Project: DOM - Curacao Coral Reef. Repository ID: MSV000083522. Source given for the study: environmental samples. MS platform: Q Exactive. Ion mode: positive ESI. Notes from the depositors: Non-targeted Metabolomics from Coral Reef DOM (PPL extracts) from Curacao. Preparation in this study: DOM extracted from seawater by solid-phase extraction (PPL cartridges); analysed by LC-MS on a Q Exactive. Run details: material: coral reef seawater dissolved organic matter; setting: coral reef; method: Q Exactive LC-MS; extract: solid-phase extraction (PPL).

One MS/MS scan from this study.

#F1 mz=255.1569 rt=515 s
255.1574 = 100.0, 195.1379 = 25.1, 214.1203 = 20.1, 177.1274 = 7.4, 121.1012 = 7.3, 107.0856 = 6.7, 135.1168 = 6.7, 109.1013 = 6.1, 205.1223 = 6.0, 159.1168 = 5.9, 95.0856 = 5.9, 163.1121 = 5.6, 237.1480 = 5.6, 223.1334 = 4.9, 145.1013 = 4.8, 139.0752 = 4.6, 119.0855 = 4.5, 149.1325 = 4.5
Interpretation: Ion C12H24NaO4+, likely [M+Na]+ of C12H24O4; structure open. This ion alone may not settle the call. Confidence 0.92.
